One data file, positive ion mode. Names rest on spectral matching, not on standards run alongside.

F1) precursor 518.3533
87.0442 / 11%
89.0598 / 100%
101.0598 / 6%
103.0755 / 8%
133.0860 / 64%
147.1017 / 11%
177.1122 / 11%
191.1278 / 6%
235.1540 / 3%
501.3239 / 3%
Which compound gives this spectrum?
C23H52NO11+; most likely C23H48O11 as [M+NH4]+. No structure assigned. Likely class: Organooxygen compounds. It comes off at 302 s.
Peaks: 87.0442 C4H7O2+; 89.0598 C4H9O2+; 101.0598 C5H9O2+; 103.0755 C5H11O2+; 147.1017 C7H15O3+; 177.1122 C8H17O4+; 191.1278 C9H19O4+

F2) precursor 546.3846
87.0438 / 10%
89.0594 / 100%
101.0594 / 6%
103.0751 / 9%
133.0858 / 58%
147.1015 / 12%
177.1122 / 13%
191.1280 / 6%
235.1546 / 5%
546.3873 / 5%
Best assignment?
C25H56NO11+; most likely C25H52O11 as [M+NH4]+. No structure assigned. Likely class: Organooxygen compounds. It comes off at 303 s.
Possible structures for C25H52O11 [M+NH4]+ (probability): CC(CO)OCC(C)OCC(C)OCC(C)OCC(C)OCCOCCOCCOCCOCCO (in silico): 0.11; CC(O)COC(C)COC(C)COC(C)COC(C)COCCOCCOCCOCCOCCO (in silico): 0.05; other: 0.84
Peaks: 87.0438 C4H7O2+; 89.0594 C4H9O2+; 101.0594 C5H9O2+; 103.0751 C5H11O2+; 147.1015 C7H15O3+; 177.1122 C8H17O4+; 191.1280 C9H19O4+; 235.1546 C11H23O5+; 546.3873 C25H56NO11+ precursor

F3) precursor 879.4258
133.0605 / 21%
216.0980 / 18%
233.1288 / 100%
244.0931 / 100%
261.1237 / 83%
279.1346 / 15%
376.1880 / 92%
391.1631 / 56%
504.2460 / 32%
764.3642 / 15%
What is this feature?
C43H59N8O12+; most likely C43H58N8O12 as [M+H]+. No structure assigned. It comes off at 303 s.
Peaks: 133.0605 C4H9N2O3+; 216.0980 C8H14N3O4+; 233.1288 C13H17N2O2+; 261.1237 C14H17N2O3+; 391.1631 C19H19N8O2+

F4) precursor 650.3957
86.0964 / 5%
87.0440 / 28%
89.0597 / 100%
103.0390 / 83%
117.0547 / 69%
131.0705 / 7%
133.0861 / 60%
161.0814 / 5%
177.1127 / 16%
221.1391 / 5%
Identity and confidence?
C28H60NO15+; most likely C28H56O15 as [M+NH4]+. No structure assigned. Likely class: Carboxylic acids and derivatives. It comes off at 304 s.
Possible structures for C28H56O15 [M+NH4]+ (probability): COCCOCCOCCOCCOCCOCCOCCOCCOCCOCCOCCOCCOCC(=O)OC: 0.30; COC(=O)CCOCCOCCOCCOCCOCCOCCOCCOCCOCCOCCOCCOCCO: 0.10; other: 0.60
Peaks: 87.0440 C4H7O2+; 89.0597 C4H9O2+; 103.0390 C4H7O3+; 117.0547 C5H9O3+; 131.0705 C6H11O3+; 161.0814 C7H13O4+; 177.1127 C8H17O4+; 221.1391 C10H21O5+

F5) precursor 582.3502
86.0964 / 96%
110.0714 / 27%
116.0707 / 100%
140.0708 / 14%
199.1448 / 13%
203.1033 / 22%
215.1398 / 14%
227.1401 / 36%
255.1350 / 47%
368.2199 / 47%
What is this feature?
C28H48N5O8+; most likely C28H47N5O8 as [M+H]+. No structure assigned. Likely class: Carboxylic acids and derivatives. It comes off at 305 s.
Peaks: 86.0964 C5H12N+; 110.0714 C5H8N3+; 116.0707 C5H10NO2+; 140.0708 C7H10NO2+; 199.1448 C10H19N2O2+; 203.1033 C8H15N2O4+; 215.1398 C10H19N2O3+; 255.1350 C12H19N2O4+; 368.2199 C20H32O6+•

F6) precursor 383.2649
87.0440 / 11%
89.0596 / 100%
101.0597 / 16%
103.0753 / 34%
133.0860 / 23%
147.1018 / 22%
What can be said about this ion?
C18H39O8+; most likely C18H38O8 as [M+H]+. No structure assigned. Likely class: Organooxygen compounds. It comes off at 305 s.
Peaks: 87.0440 C4H7O2+; 89.0596 C4H9O2+; 101.0597 C5H9O2+; 103.0753 C5H11O2+; 147.1018 C7H15O3+

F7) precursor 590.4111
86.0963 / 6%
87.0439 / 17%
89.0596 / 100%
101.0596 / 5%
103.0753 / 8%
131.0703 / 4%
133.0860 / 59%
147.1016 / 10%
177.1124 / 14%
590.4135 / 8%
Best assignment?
C27H60NO12+; most likely C27H56O12 as [M+NH4]+. No structure assigned. Likely class: Organooxygen compounds. It comes off at 307 s.
Peaks: 87.0439 C4H7O2+; 89.0596 C4H9O2+; 101.0596 C5H9O2+; 103.0753 C5H11O2+; 131.0703 C6H11O3+; 147.1016 C7H15O3+; 177.1124 C8H17O4+; 590.4135 C27H60NO12+ precursor

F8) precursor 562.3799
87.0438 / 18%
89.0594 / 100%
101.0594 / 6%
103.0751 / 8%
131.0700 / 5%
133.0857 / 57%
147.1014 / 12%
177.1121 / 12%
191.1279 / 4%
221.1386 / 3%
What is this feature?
C25H56NO12+; most likely C25H52O12 as [M+NH4]+. No structure assigned. Likely class: Organooxygen compounds. It comes off at 307 s.
Possible structures for C25H52O12 [M+NH4]+ (probability): CC(C)OCCOCCOCCOCCOCCOCCOCCOCCOCCOCCOCCO: 0.06; CCOCCOCCOCCOCCOCCOCCOCCOCCOCCOCCOCCOC: 0.05; CC(COCCOCCOCCOCCOCCO)OCC(C)OCC(C)OCCOCCOCCO (in silico): 0.04; other: 0.85
Peaks: 87.0438 C4H7O2+; 89.0594 C4H9O2+; 101.0594 C5H9O2+; 103.0751 C5H11O2+; 131.0700 C6H11O3+; 147.1014 C7H15O3+; 177.1121 C8H17O4+

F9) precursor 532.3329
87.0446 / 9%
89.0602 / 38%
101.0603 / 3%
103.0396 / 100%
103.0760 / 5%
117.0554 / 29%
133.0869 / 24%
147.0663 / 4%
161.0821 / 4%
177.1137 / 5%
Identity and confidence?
C23H50NO12+; most likely C23H46O12 as [M+NH4]+. No structure assigned. Likely class: Carboxylic acids and derivatives. It comes off at 307 s.
Peaks: 87.0446 C4H7O2+; 89.0602 C4H9O2+; 103.0396 C4H7O3+; 103.0760 C5H11O2+; 117.0554 C5H9O3+

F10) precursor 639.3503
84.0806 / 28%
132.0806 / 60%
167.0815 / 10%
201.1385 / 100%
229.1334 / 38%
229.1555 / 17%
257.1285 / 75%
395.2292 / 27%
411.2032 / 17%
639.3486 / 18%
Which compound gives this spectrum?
C33H47N6O7+; most likely C33H46N6O7 as [M+H]+. No structure assigned. It comes off at 309 s.
Peaks: 84.0806 C5H10N+; 132.0806 C9H10N+; 167.0815 C8H11N2O2+; 201.1385 C13H17N2+; 229.1334 C14H17N2O+; 229.1555 C11H21N2O3+; 257.1285 C15H17N2O2+; 395.2292 C19H31N4O5+; 411.2032 C22H27N4O4+; 639.3486 C33H47N6O7+ precursor

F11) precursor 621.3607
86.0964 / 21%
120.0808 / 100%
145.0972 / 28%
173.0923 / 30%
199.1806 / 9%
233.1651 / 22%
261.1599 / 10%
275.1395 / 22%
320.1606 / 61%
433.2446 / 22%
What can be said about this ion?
C30H49N6O8+; most likely C30H48N6O8 as [M+H]+. No structure assigned. Likely class: Polypeptides. It comes off at 309 s.
Peaks: 86.0964 C5H12N+; 120.0808 C8H10N+; 145.0972 C6H13N2O2+; 173.0923 C7H13N2O3+; 199.1806 C11H23N2O+; 233.1651 C14H21N2O+; 261.1599 C15H21N2O2+; 275.1395 C15H19N2O3+; 320.1606 C16H22N3O4+; 433.2446 C22H33N4O5+

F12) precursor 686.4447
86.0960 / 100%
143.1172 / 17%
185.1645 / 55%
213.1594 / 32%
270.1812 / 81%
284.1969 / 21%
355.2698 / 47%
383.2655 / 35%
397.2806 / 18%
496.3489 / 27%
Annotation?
C32H60N7O9+; most likely C32H59N7O9 as [M+H]+. No structure assigned. It comes off at 309 s.
Peaks: 86.0960 C5H12N+; 143.1172 C7H15N2O+; 185.1645 C10H21N2O+; 213.1594 C11H21N2O2+; 270.1812 C13H24N3O3+; 284.1969 C14H26N3O3+; 355.2698 C18H35N4O3+

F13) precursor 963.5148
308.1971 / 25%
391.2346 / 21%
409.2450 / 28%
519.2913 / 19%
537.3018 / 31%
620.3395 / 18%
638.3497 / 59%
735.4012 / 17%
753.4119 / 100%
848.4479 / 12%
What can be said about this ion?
No annotation. It comes off at 310 s.

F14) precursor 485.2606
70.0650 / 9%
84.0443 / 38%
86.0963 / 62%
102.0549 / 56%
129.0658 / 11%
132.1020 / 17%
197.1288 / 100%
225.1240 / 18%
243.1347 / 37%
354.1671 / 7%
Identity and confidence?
C22H37N4O8+; most likely C22H36N4O8 as [M+H]+. No structure assigned. Likely class: Polypeptides. It comes off at 310 s.
Peaks: 70.0650 C4H8N+; 84.0443 C4H6NO+; 86.0963 C5H12N+; 102.0549 C4H8NO2+; 129.0658 C5H9N2O2+; 132.1020 C6H14NO2+; 197.1288 C10H17N2O2+; 225.1240 C11H17N2O3+; 243.1347 C11H19N2O4+

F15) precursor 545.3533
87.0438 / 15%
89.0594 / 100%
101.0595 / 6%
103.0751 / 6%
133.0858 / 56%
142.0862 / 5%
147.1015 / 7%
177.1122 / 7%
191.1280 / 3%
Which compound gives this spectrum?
The ion is C25H53O12+. Likely class: Organooxygen compounds. It comes off at 310 s.
Peaks: 87.0438 C4H7O2+; 89.0594 C4H9O2+; 101.0595 C5H9O2+; 103.0751 C5H11O2+; 147.1015 C7H15O3+; 177.1122 C8H17O4+

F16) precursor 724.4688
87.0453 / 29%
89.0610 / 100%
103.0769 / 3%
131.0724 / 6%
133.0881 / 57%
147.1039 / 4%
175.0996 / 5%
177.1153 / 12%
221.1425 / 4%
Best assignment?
Unassigned. It comes off at 310 s.

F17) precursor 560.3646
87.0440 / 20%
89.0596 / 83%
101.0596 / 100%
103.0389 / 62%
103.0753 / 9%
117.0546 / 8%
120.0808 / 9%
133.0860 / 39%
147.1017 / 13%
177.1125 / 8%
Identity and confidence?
C25H54NO12+; most likely C25H50O12 as [M+NH4]+. No structure assigned. It comes off at 311 s.
Possible structures for C25H50O12 [M+NH4]+ (probability): COCCOCCOCCOCCOCCOCCOCCOCCOCCOCC(=O)OC(C)(C)C: 0.23; CC(C)(C)OC(=O)CCOCCOCCOCCOCCOCCOCCOCCOCCOCCO: 0.17; COC(=O)CCOCCOCCOCCOCCOCCOCCOCCOCCOCCOC(C)C: 0.06; other: 0.54
Peaks: 87.0440 C4H7O2+; 89.0596 C4H9O2+; 101.0596 C5H9O2+; 103.0389 C4H7O3+; 103.0753 C5H11O2+; 117.0546 C5H9O3+; 147.1017 C7H15O3+; 177.1125 C8H17O4+

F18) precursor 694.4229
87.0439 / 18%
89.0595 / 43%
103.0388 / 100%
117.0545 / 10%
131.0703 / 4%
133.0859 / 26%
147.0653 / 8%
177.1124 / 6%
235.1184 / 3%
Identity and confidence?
C30H64NO16+; most likely C30H60O16 as [M+NH4]+. No structure assigned. Likely class: Carboxylic acids and derivatives. It comes off at 312 s.
Possible structures for C30H60O16 [M+NH4]+ (probability): CCOC(=O)COCCOCCOCCOCCOCCOCCOCCOCCOCCOCCOCCOCCOCCO (in silico): 0.11; COCCOCCOCCOCCOCCOCCOCCOCCOCCOCCOCCOCCOCCOCC(=O)OC: 0.04; other: 0.85
Peaks: 87.0439 C4H7O2+; 89.0595 C4H9O2+; 103.0388 C4H7O3+; 117.0545 C5H9O3+; 131.0703 C6H11O3+; 147.0653 C6H11O4+; 177.1124 C8H17O4+

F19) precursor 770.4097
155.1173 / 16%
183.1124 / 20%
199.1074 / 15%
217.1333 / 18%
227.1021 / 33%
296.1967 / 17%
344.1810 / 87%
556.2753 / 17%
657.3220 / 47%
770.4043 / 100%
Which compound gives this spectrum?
C38H56N7O10+; most likely C38H55N7O10 as [M+H]+. No structure assigned. It comes off at 313 s.
Peaks: 155.1173 C8H15N2O+; 183.1124 C9H15N2O2+; 199.1074 C9H15N2O3+; 217.1333 C13H17N2O+; 227.1021 C10H15N2O4+; 296.1967 C15H26N3O3+; 344.1810 C15H26N3O6+; 556.2753 C28H38N5O7+; 657.3220 C32H45N6O9+; 770.4043 C38H56N7O10+ precursor

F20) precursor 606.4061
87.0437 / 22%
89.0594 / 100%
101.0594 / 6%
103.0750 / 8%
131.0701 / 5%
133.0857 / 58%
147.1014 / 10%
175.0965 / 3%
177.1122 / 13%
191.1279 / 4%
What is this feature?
C27H60NO13+; most likely C27H56O13 as [M+NH4]+. No structure assigned. Likely class: Organooxygen compounds. It comes off at 314 s.
Peaks: 87.0437 C4H7O2+; 89.0594 C4H9O2+; 101.0594 C5H9O2+; 103.0750 C5H11O2+; 131.0701 C6H11O3+; 147.1014 C7H15O3+; 177.1122 C8H17O4+

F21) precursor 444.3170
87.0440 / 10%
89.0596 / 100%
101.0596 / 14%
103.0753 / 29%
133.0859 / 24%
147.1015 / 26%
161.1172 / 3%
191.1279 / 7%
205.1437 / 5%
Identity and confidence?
C20H46NO9+; most likely C20H42O9 as [M+NH4]+. No structure assigned. Likely class: Organooxygen compounds. It comes off at 314 s.
Peaks: 87.0440 C4H7O2+; 89.0596 C4H9O2+; 101.0596 C5H9O2+; 103.0753 C5H11O2+; 147.1015 C7H15O3+; 191.1279 C9H19O4+; 205.1437 C10H21O4+

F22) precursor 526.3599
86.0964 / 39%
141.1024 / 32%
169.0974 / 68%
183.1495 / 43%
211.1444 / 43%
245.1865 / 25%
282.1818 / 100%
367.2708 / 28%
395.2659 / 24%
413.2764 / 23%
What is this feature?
C26H48N5O6+; most likely C26H47N5O6 as [M+H]+. No structure assigned. Likely class: Polypeptides. It comes off at 315 s.
Possible structures for C26H47N5O6 [M+H]+ (probability): CC(C)CC(N)C(=O)N1CCCC1C(=O)NC(C)C(=O)NC(CC(C)C)C(=O)NC(CC(C)C)C(=O)O: 0.13; other: 0.87
Peaks: 86.0964 C5H12N+; 141.1024 C7H13N2O+; 169.0974 C8H13N2O2+; 183.1495 C10H19N2O+; 211.1444 C11H19N2O2+; 245.1865 C12H25N2O3+; 282.1818 C14H24N3O3+; 367.2708 C19H35N4O3+; 395.2659 C20H35N4O4+; 413.2764 C20H37N4O5+

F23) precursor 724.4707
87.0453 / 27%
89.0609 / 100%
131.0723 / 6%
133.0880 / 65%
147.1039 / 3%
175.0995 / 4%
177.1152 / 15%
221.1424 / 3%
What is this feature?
No confident match or formula. It comes off at 315 s.

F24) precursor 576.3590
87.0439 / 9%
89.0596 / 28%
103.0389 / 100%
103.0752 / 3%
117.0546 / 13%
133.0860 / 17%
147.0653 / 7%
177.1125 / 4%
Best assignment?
C25H54NO13+; most likely C25H50O13 as [M+NH4]+. No structure assigned. It comes off at 316 s.
Peaks: 87.0439 C4H7O2+; 89.0596 C4H9O2+; 103.0389 C4H7O3+; 117.0546 C5H9O3+; 147.0653 C6H11O4+

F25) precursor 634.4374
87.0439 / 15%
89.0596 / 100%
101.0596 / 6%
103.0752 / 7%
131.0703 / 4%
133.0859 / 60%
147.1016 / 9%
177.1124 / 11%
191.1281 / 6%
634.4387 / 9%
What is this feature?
C29H64NO13+; most likely C29H60O13 as [M+NH4]+. No structure assigned. Likely class: Organooxygen compounds. It comes off at 316 s.
Peaks: 87.0439 C4H7O2+; 89.0596 C4H9O2+; 101.0596 C5H9O2+; 103.0752 C5H11O2+; 131.0703 C6H11O3+; 147.1016 C7H15O3+; 177.1124 C8H17O4+; 191.1281 C9H19O4+; 634.4387 C29H64NO13+ precursor

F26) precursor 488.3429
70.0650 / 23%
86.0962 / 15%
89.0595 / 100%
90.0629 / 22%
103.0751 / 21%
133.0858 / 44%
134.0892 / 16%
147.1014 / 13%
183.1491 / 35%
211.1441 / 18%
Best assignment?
The ion is C22H50NO10+. Likely class: Organooxygen compounds. It comes off at 318 s.
Peaks: 89.0595 C4H9O2+; 103.0751 C5H11O2+; 147.1014 C7H15O3+

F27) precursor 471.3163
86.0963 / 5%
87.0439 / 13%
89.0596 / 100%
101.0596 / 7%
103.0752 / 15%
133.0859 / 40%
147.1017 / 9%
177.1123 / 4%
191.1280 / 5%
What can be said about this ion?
The ion is C22H47O10+. Likely class: Organooxygen compounds. It comes off at 319 s.
Peaks: 87.0439 C4H7O2+; 89.0596 C4H9O2+; 101.0596 C5H9O2+; 103.0752 C5H11O2+; 147.1017 C7H15O3+; 191.1280 C9H19O4+

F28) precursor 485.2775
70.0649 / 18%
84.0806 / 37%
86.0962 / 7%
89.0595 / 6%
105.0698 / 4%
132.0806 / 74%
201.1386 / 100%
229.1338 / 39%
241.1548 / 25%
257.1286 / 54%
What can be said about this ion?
The ion is C26H37N4O5+. Likely class: Carboxylic acids and derivatives. It comes off at 320 s.
Peaks: 70.0649 C4H8N+; 84.0806 C5H10N+; 86.0962 C5H12N+; 132.0806 C9H10N+; 201.1386 C13H17N2+; 229.1338 C14H17N2O+; 241.1548 C12H21N2O3+; 257.1286 C15H17N2O2+

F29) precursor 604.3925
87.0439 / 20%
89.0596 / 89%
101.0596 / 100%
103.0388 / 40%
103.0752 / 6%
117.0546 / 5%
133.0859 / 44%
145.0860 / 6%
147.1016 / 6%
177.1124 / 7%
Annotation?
C27H58NO13+; most likely C27H54O13 as [M+NH4]+. No structure assigned. It comes off at 320 s.
Possible structures for C27H54O13 [M+NH4]+ (probability): COCCOCCOCCOCCOCCOCCOCCOCCOCCOCCOCC(=O)OC(C)(C)C: 0.10; other: 0.90
Peaks: 87.0439 C4H7O2+; 89.0596 C4H9O2+; 101.0596 C5H9O2+; 103.0388 C4H7O3+; 103.0752 C5H11O2+; 117.0546 C5H9O3+; 145.0860 C7H13O3+; 147.1016 C7H15O3+; 177.1124 C8H17O4+

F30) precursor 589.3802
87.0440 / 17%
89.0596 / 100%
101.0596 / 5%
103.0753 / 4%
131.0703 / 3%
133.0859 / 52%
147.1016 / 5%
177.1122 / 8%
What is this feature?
The ion is C27H57O13+. Likely class: Organooxygen compounds. It comes off at 320 s.
Peaks: 87.0440 C4H7O2+; 89.0596 C4H9O2+; 101.0596 C5H9O2+; 103.0753 C5H11O2+; 147.1016 C7H15O3+; 177.1122 C8H17O4+

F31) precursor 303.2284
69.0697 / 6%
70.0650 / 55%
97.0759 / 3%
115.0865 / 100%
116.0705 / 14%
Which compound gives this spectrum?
[M+H]+ of C15H30N2O4. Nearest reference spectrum 3-hydroxydecanoyl ornithine, CCCCCCCC(O)CC(=O)NC(CCCN)C(=O)O; the fit is partial, so an isomer is as likely. It comes off at 325 s.
Peaks: 69.0697 C5H9+; 70.0650 C4H8N+; 115.0865 C5H11N2O+; 116.0705 C5H10NO2+

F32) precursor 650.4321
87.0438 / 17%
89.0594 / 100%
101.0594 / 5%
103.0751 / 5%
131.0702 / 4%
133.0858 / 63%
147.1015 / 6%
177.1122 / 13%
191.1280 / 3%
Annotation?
C29H64NO14+; most likely C29H60O14 as [M+NH4]+. No structure assigned. Likely class: Organooxygen compounds. It comes off at 325 s.
Peaks: 87.0438 C4H7O2+; 89.0594 C4H9O2+; 101.0594 C5H9O2+; 103.0751 C5H11O2+; 147.1015 C7H15O3+; 177.1122 C8H17O4+

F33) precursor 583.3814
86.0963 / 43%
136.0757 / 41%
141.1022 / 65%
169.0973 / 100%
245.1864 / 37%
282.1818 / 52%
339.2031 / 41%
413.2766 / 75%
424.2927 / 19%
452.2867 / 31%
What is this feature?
C28H51N6O7+; most likely C28H50N6O7 as [M+H]+. No structure assigned. It comes off at 325 s.
Peaks: 86.0963 C5H12N+; 136.0757 C8H10NO+; 141.1022 C7H13N2O+; 169.0973 C8H13N2O2+; 245.1864 C12H25N2O3+; 282.1818 C14H24N3O3+; 339.2031 C16H27N4O4+; 413.2766 C20H37N4O5+; 424.2927 C21H38N5O4+; 452.2867 C22H38N5O5+

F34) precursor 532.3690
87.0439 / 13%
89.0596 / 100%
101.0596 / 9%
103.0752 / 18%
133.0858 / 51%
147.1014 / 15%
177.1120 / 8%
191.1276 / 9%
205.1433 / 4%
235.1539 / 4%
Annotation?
C24H54NO11+; most likely C24H50O11 as [M+NH4]+. No structure assigned. Likely class: Organooxygen compounds. It comes off at 326 s.
Possible structures for C24H50O11 [M+NH4]+ (probability): COCCOCCOCCOCCOCCOCCOCCOCCOCCOCCOC(C)C: 0.11; other: 0.89
Peaks: 87.0439 C4H7O2+; 89.0596 C4H9O2+; 101.0596 C5H9O2+; 103.0752 C5H11O2+; 147.1014 C7H15O3+; 177.1120 C8H17O4+; 191.1276 C9H19O4+

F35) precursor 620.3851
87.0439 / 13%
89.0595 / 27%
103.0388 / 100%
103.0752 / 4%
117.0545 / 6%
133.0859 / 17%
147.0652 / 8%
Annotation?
C27H58NO14+; most likely C27H54O14 as [M+NH4]+. No structure assigned. Likely class: Carboxylic acids and derivatives. It comes off at 327 s.
Peaks: 87.0439 C4H7O2+; 89.0595 C4H9O2+; 103.0388 C4H7O3+; 117.0545 C5H9O3+; 147.0652 C6H11O4+

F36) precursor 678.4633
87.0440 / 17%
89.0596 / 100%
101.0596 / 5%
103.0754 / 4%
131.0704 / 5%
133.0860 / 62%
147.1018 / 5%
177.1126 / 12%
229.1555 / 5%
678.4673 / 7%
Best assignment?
C31H68NO14+; most likely C31H64O14 as [M+NH4]+. No structure assigned. Likely class: Organooxygen compounds. It comes off at 327 s.
Peaks: 87.0440 C4H7O2+; 89.0596 C4H9O2+; 101.0596 C5H9O2+; 103.0754 C5H11O2+; 131.0704 C6H11O3+; 147.1018 C7H15O3+; 177.1126 C8H17O4+; 678.4673 C31H68NO14+ precursor

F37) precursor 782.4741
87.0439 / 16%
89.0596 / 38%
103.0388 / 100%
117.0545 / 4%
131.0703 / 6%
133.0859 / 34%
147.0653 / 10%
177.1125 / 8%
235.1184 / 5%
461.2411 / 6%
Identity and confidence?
C34H72NO18+; most likely C34H68O18 as [M+NH4]+. No structure assigned. It comes off at 327 s.
Peaks: 87.0439 C4H7O2+; 89.0596 C4H9O2+; 103.0388 C4H7O3+; 117.0545 C5H9O3+; 131.0703 C6H11O3+; 147.0653 C6H11O4+; 177.1125 C8H17O4+; 235.1184 C10H19O6+

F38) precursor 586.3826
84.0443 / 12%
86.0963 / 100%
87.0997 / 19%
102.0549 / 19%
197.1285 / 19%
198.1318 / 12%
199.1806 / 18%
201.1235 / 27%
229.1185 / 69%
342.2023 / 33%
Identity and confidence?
C28H52N5O8+; most likely C28H51N5O8 as [M+H]+. No structure assigned. It comes off at 328 s.
Peaks: 84.0443 C4H6NO+; 86.0963 C5H12N+; 102.0549 C4H8NO2+; 197.1285 C10H17N2O2+; 199.1806 C11H23N2O+; 201.1235 C9H17N2O3+; 229.1185 C10H17N2O4+; 342.2023 C16H28N3O5+

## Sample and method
Species: Burkholderia
Instrument: Orbitrap ID-X
Extract: XAD resin
Medium: M20
Method: Orbitrap ID-X LC-MS/MS
Data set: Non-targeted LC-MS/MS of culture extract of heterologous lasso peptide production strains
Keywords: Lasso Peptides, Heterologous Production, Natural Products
